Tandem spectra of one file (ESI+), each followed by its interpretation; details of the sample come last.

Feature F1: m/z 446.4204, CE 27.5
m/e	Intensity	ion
57.0708	27	C4H9+
70.0659	103	C4H8N+
71.0863	20
88.0762	81	C4H10NO+
102.0917	54	C5H12NO+
132.1022	117	C6H14NO2+
146.1175	108	C7H16NO2+
296.3326	19
322.3499	19
340.3570	352	C22H46NO+ loss of C4H10O3
384.3832	602	C24H50NO2+ loss of C2H6O2
446.4203	999	precursor
The ion is C26H56NO4+. Class: Organonitrogen compounds. Estimated probability 0.95.

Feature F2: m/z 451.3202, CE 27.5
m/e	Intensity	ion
67.0550	117	C5H7+
81.0706	267	C6H9+
95.0859	117	C7H11+
107.0859	135	C8H11+
109.1015	466	C8H13+
119.0857	143	C9H11+
135.0806	227	C9H11O+
137.0961	125	C9H13O+
145.1015	136	C11H13+
157.1013	110	C12H13+
185.1325	134
203.1432	141
433.3102	255	C30H41O2+ loss of H2O
451.3206	999	precursor
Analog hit: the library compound | CC1(C(=O)O)CCC2(C)CCC3(C)C(=C2C1)CC(=O)C1C2(C)CCC(=O)C(C)(C)C2CCC13C | [M+H]+ | delta -18.0106 | -H2O. That gives C30H43O3+. The formula is firmer than the structure.

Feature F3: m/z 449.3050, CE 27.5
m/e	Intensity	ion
67.0551	76	C5H7+
69.0707	156	C5H9+
81.0706	115	C6H9+
95.0861	85	C7H11+
107.0859	85	C8H11+
109.1016	251	C8H13+
119.0857	90	C9H11+
121.1012	85	C9H13+
135.0805	210	C9H11O+
137.0963	96	C9H13O+
149.0600	101	C9H9O2+
161.0959	94	C11H13O+
431.2944	215	C30H39O2+ loss of H2O
449.3045	999	precursor
The ion is C30H41O3+. Estimated probability 0.99.

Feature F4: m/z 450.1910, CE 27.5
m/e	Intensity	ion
292.0968	81	C18H14NO3+ loss of C8H14O3
320.0914	122	C19H14NO4+ loss of C7H14O2
321.0994	261	C19H15NO4+•
336.1229	999	C20H18NO4+ loss of C6H10O2
450.1915	517	precursor
C26H28NO6+; most likely C26H28NO6 as [M]+. No structure assigned. Estimated probability 0.87.

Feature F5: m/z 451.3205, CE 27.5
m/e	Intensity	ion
67.0552	116	C5H7+
69.0708	140	C5H9+
81.0707	239	C6H9+
95.0862	218	C7H11+
107.0860	133	C8H11+
109.1016	441	C8H13+
119.0858	257	C9H11+
121.1013	136	C9H13+
133.1013	150	C10H13+
145.1013	163	C11H13+
171.1171	155	C13H15+
187.1483	112	C14H19+
433.3098	254	C30H41O2+ loss of H2O
451.3214	999	precursor
The ion is C30H43O3+. Estimated probability 1.00.

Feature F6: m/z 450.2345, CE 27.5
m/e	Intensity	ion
55.0551	62	C4H7+
72.0816	999	C4H10N+
120.0811	187	C8H10N+
129.0660	326	C5H9N2O2+
129.1024	446	C6H13N2O+
141.0660	148	C6H9N2O2+
166.0860	92	C9H12NO2+
186.0874	295	C7H12N3O3+
186.1235	79	C8H16N3O2+
257.1607	336	C11H21N4O3+ loss of C10H11NO3
285.1557	408	C12H21N4O4+ loss of C9H11NO2
287.0547	174
288.0584	467
450.2342	98	precursor
C21H32N5O6+; most likely C21H31N5O6 as [M+H]+. No structure assigned. Class: Polypeptides. Estimated probability 0.98.
Candidates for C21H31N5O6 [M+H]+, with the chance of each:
  CC(N)C(=O)NCC(=O)NCC(=O)NC(C(=O)NC(Cc1ccccc1)C(=O)O)C(C)C (in silico) (0.19)
  not listed (0.81)

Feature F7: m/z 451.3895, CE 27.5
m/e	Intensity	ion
67.0551	248	C5H7+
69.0707	154	C5H9+
81.0707	426	C6H9+
93.0704	180	C7H9+
95.0861	460	C7H11+
105.0705	161	C8H9+
107.0861	230	C8H11+
109.1019	263	C8H13+
121.1015	262	C9H13+
135.1173	162	C10H15+
399.3260	203
416.3533	312	C27H46NO2+ loss of H2O + NH3
434.3631	313	C27H48NO3+ loss of NH3
451.3886	999	precursor
The ion is C27H51N2O3+. Estimated probability 0.99.

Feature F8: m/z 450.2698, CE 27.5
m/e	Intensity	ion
55.0552	150	C4H7+
67.0551	120	C5H7+
83.0864	211	C6H11+
97.1016	662	C7H13+
107.0861	226	C8H11+
125.0963	999	C8H13O+
135.0806	87	C9H11O+
153.0911	96	C9H13O2+
171.1014	126	C9H15O3+
189.1121	675	C9H17O4+
227.1278	780	C12H19O4+
245.1383	954	C12H21O5+
397.2212	137
415.2324	717	C21H35O8+ loss of H2O + NH3
Best ion formula, uncertain: C21H40NO9+.

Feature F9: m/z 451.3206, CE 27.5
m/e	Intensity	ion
81.0706	196	C6H9+
95.0861	333	C7H11+
107.0859	214	C8H11+
109.1016	273	C8H13+
119.0858	206	C9H11+
121.1016	211	C9H13+
133.1013	197	C10H13+
145.1014	186	C11H13+
159.1169	265	C12H15+
161.1326	155	C12H17+
173.1324	239	C13H17+
201.1642	200	C15H21+
433.3095	172	C30H41O2+ loss of H2O
451.3217	999	precursor
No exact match. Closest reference: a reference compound, CC(=CCCC(C)C1CCC2(C)C3=CCC4C(C)(C)C(=O)CCC4(C)C3CCC12C)C(=O)O ([M+H]+ 455.3520), shifted by -4.0313 (-H4). Formula C30H42O3, [M+H]+. Most simply four fewer hydrogens (two more double bonds or rings), position undetermined. The formula is firmer than the structure.

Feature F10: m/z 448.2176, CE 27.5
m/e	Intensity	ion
69.0343	140	C4H5O+
73.0292	347	C3H5O2+
85.0291	443	C4H5O2+
91.0548	999	C7H7+
97.0290	278	C5H5O2+
115.0393	154	C5H7O3+
119.0858	579	C9H11+
127.0391	165	C6H7O3+
133.0496	151	C5H9O4+
145.0495	195	C6H9O4+
163.0603	106	C6H11O5+
197.0632	145
259.0808	118	C11H15O7+ loss of C9H19NO3
295.1023	206	C11H19O9+ loss of C9H15NO
C20H34NO10+; most likely C20H30O10 as [M+NH4]+. No structure assigned. Estimated probability 0.92.

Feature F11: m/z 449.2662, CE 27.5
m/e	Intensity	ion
57.0344	71	C3H5O+
67.0552	256	C5H7+
69.0708	121	C5H9+
81.0706	295	C6H9+
93.0706	105	C7H9+
95.0861	271	C7H11+
107.0859	80	C8H11+
109.1016	151	C8H13+
113.0002	964	CH6O4P+
154.1230	107
169.0261	999	C4H10O5P+
263.2367	112	C18H31O+ loss of C4H11O6P
337.2737	395	C21H37O3+ loss of CH5O4P
431.2541	72
C22H42O7P+; most likely C22H41O7P as [M+H]+. No structure assigned. Class: Glycerophospholipids. Estimated probability 0.94.
Candidates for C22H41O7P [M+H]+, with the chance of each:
  CCCCCC=CCC=CCCCCCCCC(=O)OCC(O)COP(=O)(O)OC (0.44)
  CCCCCC=CCC=CCCCCCCCC(=O)OC(CO)COP(=O)(O)OC (in silico) (0.05)
  not listed (0.51)

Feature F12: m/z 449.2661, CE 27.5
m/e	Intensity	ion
55.0551	106	C4H7+
67.0551	315	C5H7+
69.0707	191	C5H9+
79.0549	102	C6H7+
81.0706	345	C6H9+
83.0861	99	C6H11+
93.0706	101	C7H9+
95.0861	348	C7H11+
109.1015	163	C8H13+
113.0001	999	CH6O4P+
154.1222	97
169.0260	962	C4H10O5P+
263.2365	137	C18H31O+ loss of C4H11O6P
337.2736	601	C21H37O3+ loss of CH5O4P
C22H42O7P+; most likely C22H41O7P as [M+H]+. No structure assigned. Class: Glycerophospholipids. Estimated probability 0.93.
Candidates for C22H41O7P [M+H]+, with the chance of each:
  CCCCCC=CCC=CCCCCCCCC(=O)OCC(O)COP(=O)(O)OC (0.44)
  CCCCCC=CCC=CCCCCCCCC(=O)OC(CO)COP(=O)(O)OC (in silico) (0.05)
  not listed (0.51)

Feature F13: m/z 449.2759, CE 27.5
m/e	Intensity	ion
84.0815	325	C5H10N+
86.0971	231	C5H12N+
120.0810	999	C8H10N+
128.1071	156	C7H14NO+
129.1024	284	C6H13N2O+
130.0864	311	C6H12NO2+
147.1129	281	C6H15N2O2+
287.0558	35
294.1810	52	C15H24N3O3+ loss of C8H13NO2
449.2758	872	precursor
C23H37N4O5+; most likely C23H36N4O5 as [M+H]+. No structure assigned. Class: Polypeptides. Estimated probability 1.00.
Candidates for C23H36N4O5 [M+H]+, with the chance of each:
  CCC(C)C(NC(C)=O)C(=O)NC(Cc1ccccc1)C(=O)NC(CCCCN)C(=O)O (in silico) (0.12)
  CC(=O)NC(CC(C)C)C(=O)NC(Cc1ccccc1)C(=O)NC(CCCCN)C(=O)O (in silico) (0.08)
  not listed (0.80)

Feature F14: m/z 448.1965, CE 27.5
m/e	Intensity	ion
107.0496	299	C7H7O+
123.0442	53	C7H7O2+
143.0494	88	C10H7O+
145.0647	44	C10H9O+
161.0594	90	C10H9O2+
178.0862	84	C10H12NO2+
255.1015	251	C16H15O3+ loss of C7H15NO5
286.1436	999	C17H20NO3+ loss of C6H10O5
448.1964	777	precursor
The ion is C23H30NO8+. Class: Isoquinolines and derivatives. Estimated probability 1.00.

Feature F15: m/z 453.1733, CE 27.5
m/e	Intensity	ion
69.0708	140	C5H9+
81.0707	106	C6H9+
85.0291	177	C4H5O2+
95.0862	101	C7H11+
103.0397	184	C4H7O3+
107.0860	76	C8H11+
109.1017	176	C8H13+
127.0391	234	C6H7O3+
145.0500	97	C6H9O4+
163.0602	71	C6H11O5+
291.1205	136	C14H20NaO5+ loss of C6H10O5
337.1265	109	C15H22NaO7+ loss of C5H8O3
435.3263	96
453.1732	999	precursor
C20H30NaO10+; most likely C20H30O10 as [M+Na]+. No structure assigned. Estimated probability 0.96.

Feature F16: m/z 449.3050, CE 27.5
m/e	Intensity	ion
67.0551	88	C5H7+
69.0707	169	C5H9+
81.0705	97	C6H9+
107.0861	127	C8H11+
109.1016	264	C8H13+
135.0806	193	C9H11O+
137.0961	128	C9H13O+
145.1017	97	C11H13+
149.0598	132	C9H9O2+
149.0964	109	C10H13O+
185.1329	104	C14H17+
201.1279	91	C14H17O+
431.2936	172	C30H39O2+ loss of H2O
449.3047	999	precursor
The ion is C30H41O3+. Estimated probability 0.99.

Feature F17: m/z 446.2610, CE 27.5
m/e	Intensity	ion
69.0705	39
70.0660	44	C4H8N+
72.0816	33
86.0971	999	C5H12N+
87.0556	38
141.1022	50	C7H13N2O+
155.1179	37
183.1131	130	C9H15N2O2+
200.1393	145	C9H18N3O2+
211.1080	57	C10H15N2O3+
219.1336	61	C9H19N2O4+
228.1344	240	C10H18N3O3+
341.2181	121	C16H29N4O4+ loss of C3H7NO3
446.2636	119	precursor
C19H36N5O7+; most likely C19H35N5O7 as [M+H]+. No structure assigned. Class: Polypeptides. Estimated probability 0.97.
Candidates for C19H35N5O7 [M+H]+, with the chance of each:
  Asn-Leu-Leu-Ser, CC(C)CC(NC(=O)C(N)CC(N)=O)C(=O)NC(CC(C)C)C(=O)NC(CO)C(=O)O (0.15)
  not listed (0.85)

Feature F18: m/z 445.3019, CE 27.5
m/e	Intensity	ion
72.0816	122	C4H10N+
86.0971	999	C5H12N+
145.0285	31
177.0547	58	C10H9O3+
185.1649	231	C10H21N2O+
213.1598	163	C11H21N2O2+
233.1496	187	C10H21N2O4+
326.2436	74	C17H32N3O3+ loss of C4H9NO3
445.3031	58	precursor
C21H41N4O6+; most likely C21H40N4O6 as [M+H]+. No structure assigned. Estimated probability 0.96.

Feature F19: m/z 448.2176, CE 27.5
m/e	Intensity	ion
97.0654	81	C6H9O+
105.0705	98	C8H9+
121.0649	122	C8H9O+
125.0603	86	C7H9O2+
145.1013	292	C11H13+
159.1173	82	C12H15+
163.1117	999	C11H15O+
173.0961	213	C12H13O+
187.1115	124	C13H15O+
191.1072	110	C12H15O2+
215.1072	88	C14H15O2+
233.1172	426	C14H17O3+
251.1277	224	C14H19O4+ loss of C6H15NO6
269.1384	221	C14H21O5+ loss of C6H13NO5
C20H34NO10+; most likely C20H30O10 as [M+NH4]+. No structure assigned. Estimated probability 0.99.
Candidates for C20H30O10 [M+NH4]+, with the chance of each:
  CC(C=CC(=O)O)=CC=CCC(OC1OC(CO)C(O)C(O)C1O)C(C)CC(=O)O (0.41)
  not listed (0.59)

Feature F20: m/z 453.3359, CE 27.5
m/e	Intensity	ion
67.0551	131	C5H7+
81.0706	183	C6H9+
93.0704	138	C7H9+
95.0861	231	C7H11+
107.0859	210	C8H11+
109.1016	338	C8H13+
114.0917	290
119.0857	181	C9H11+
121.1013	154	C9H13+
133.1011	130	C10H13+
147.1168	144	C11H15+
233.1529	130
435.3261	335	C30H43O2+ loss of H2O
453.3372	999	precursor
The ion is C30H45O3+. Class: Prenol lipids. Estimated probability 1.00.

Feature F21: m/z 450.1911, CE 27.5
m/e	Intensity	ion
320.0916	999	C19H14NO4+ loss of C7H14O2
450.1910	410	precursor
The ion is C26H28NO6+. Estimated probability 0.97.

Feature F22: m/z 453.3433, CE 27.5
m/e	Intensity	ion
69.0707	28	C5H9+
96.0813	143	C6H10N+
113.1077	92	C6H13N2+
114.0917	434	C6H12NO+
208.1810	24	C12H22N3+
209.1649	404	C12H21N2O+
226.1915	123	C12H24N3O+
227.1753	61	C12H23N2O2+
228.1594	118	C12H22NO3+
322.2488	238	C18H32N3O2+ loss of C6H13NO2
339.2753	46	C18H35N4O2+ loss of C6H10O2
340.2591	39	C18H34N3O3+ loss of C6H11NO
435.3333	157	C24H43N4O3+ loss of H2O
453.3434	999	precursor
The ion is C24H45N4O4+. Class: Lactams. Estimated probability 0.99.

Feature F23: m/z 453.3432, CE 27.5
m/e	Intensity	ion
69.0708	90	C5H9+
96.0814	323	C6H10N+
113.1077	183	C6H13N2+
114.0917	832	C6H12NO+
120.0810	39	C8H10N+
132.1026	27
209.1649	472	C12H21N2O+
226.1912	119	C12H24N3O+
227.1754	120	C12H23N2O2+
228.1598	165	C12H22NO3+
322.2489	161	C18H32N3O2+ loss of C6H13NO2
340.2592	56	C18H34N3O3+ loss of C6H11NO
435.3349	87	C24H43N4O3+ loss of H2O
453.3436	999	precursor
The ion is C24H45N4O4+. Class: Lactams. Estimated probability 0.99.

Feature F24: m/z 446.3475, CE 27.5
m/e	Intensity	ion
83.0862	168	C6H11+
111.0809	71	C7H11O+
201.1122	999	C10H17O4+
446.3473	387	precursor
Best ion formula, uncertain: C24H48NO6+. Estimated probability 0.80.

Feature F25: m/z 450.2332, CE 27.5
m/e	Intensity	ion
105.0704	103	C8H9+
107.0861	104	C8H11+
119.0856	60	C9H11+
121.1014	89	C9H13+
123.1170	173	C9H15+
147.1169	657	C11H15+
165.1274	999	C11H17O+
183.1383	110	C11H19O2+
193.1223	134	C12H17O2+
209.1545	57	C13H21O2+
229.1432	200	C12H21O4+
235.1331	77	C14H19O3+
253.1433	854	C14H21O4+ loss of C6H15NO6
271.1538	67	C14H23O5+ loss of C6H13NO5
C20H36NO10+; most likely C20H32O10 as [M+NH4]+. No structure assigned. Estimated probability 0.97.

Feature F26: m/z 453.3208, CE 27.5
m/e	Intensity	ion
69.0344	276	C4H5O+
69.0706	332	C5H9+
81.0706	566	C6H9+
85.0291	966	C4H5O2+
93.0704	251	C7H9+
95.0861	475	C7H11+
97.0288	258	C5H5O2+
107.0861	418	C8H11+
109.1015	280	C8H13+
121.1012	320	C9H13+
149.1324	367	C11H17+
163.1482	294	C12H19+
291.2683	999	C20H35O+ loss of C6H10O5
453.3224	254	precursor
The ion is C26H45O6+. Estimated probability 0.99.

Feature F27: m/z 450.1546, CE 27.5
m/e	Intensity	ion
290.0814	80	C18H12NO3+ loss of C7H12O4
304.0606	72	C18H10NO4+ loss of C7H14O3
318.0762	83	C19H12NO4+ loss of C6H12O3
319.0838	465	C19H13NO4+•
334.1073	999	C20H16NO4+ loss of C5H8O3
450.1546	597	precursor
Best ion formula, uncertain: C25H24NO7+. Estimated probability 0.76.

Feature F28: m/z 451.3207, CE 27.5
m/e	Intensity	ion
81.0707	244	C6H9+
95.0861	230	C7H11+
107.0860	171	C8H11+
109.1017	355	C8H13+
119.0859	217	C9H11+
121.1012	130	C9H13+
133.1014	121	C10H13+
145.1010	140	C11H13+
147.1167	158	C11H15+
159.1173	133	C12H15+
185.1325	123	C14H17+
187.1484	300	C14H19+
433.3103	201	C30H41O2+ loss of H2O
451.3213	999	precursor
The ion is C30H43O3+. Estimated probability 1.00.

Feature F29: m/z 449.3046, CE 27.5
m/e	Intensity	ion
69.0707	118	C5H9+
81.0708	127	C6H9+
95.0861	122	C7H11+
107.0860	159	C8H11+
109.1016	264	C8H13+
119.0858	167	C9H11+
135.0807	167	C9H11O+
137.0959	127
145.1012	131	C11H13+
157.1006	120	C12H13+
161.0964	121	C11H13O+
287.0546	114
431.2954	217	C30H39O2+ loss of H2O
449.3051	999	precursor
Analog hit: enoxolone | CC1(C(=O)O)CCC2(C)CCC3(C)C(=CC(=O)C4C5(C)CCC(O)C(C)(C)C5CCC43C)C2C1 | [M+H-H2O]+ | delta -4.0313 | -H4. That gives C30H41O3+. The link is tentative.

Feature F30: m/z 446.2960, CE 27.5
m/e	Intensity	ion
59.0501	999	C3H7O+
86.0971	202
87.0448	42	C4H7O2+
89.0603	860	C4H9O2+
103.0758	815	C5H11O2+
133.0862	339	C6H13O3+
147.1019	245	C7H15O3+
177.1124	128	C8H17O4+
429.2688	750	C19H41O10+ loss of NH3
446.2982	420	precursor
The ion is C19H44NO10+. Class: Organooxygen compounds. Estimated probability 1.00.

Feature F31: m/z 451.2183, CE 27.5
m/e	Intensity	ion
86.0971	187	C5H12N+
120.0810	999	C8H10N+
143.1179	185	C7H15N2O+
171.1128	31
281.1130	218	C13H17N2O5+ loss of C8H14N2O2
318.1805	54
C21H31N4O7+; most likely C21H30N4O7 as [M+H]+. No structure assigned. Class: Polypeptides. Estimated probability 0.99.

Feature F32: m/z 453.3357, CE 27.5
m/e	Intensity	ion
81.0706	124	C6H9+
95.0862	123	C7H11+
109.1016	202	C8H13+
114.0918	101
119.0857	127	C9H11+
121.1015	114	C9H13+
133.1011	90	C10H13+
145.1012	117	C11H13+
147.1165	96	C11H15+
187.1480	125	C14H19+
215.1430	94	C15H19O+
233.1535	215	C15H21O2+
435.3253	263	C30H43O2+ loss of H2O
453.3362	999	precursor
The ion is C30H45O3+. Estimated probability 1.00.

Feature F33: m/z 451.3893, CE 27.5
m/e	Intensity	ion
67.0551	239	C5H7+
81.0706	440	C6H9+
93.0703	171	C7H9+
95.0862	462	C7H11+
105.0705	142	C8H9+
107.0859	208	C8H11+
109.1016	241	C8H13+
119.0859	158	C9H11+
121.1014	172	C9H13+
135.1170	141	C10H15+
399.3258	232
416.3521	338	C27H46NO2+ loss of H2O + NH3
434.3628	275	C27H48NO3+ loss of NH3
451.3895	999	precursor
The ion is C27H51N2O3+. Estimated probability 0.99.

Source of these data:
Organism listed for the study: Astragalus membranaceus
MS platform: Q Exactive
Data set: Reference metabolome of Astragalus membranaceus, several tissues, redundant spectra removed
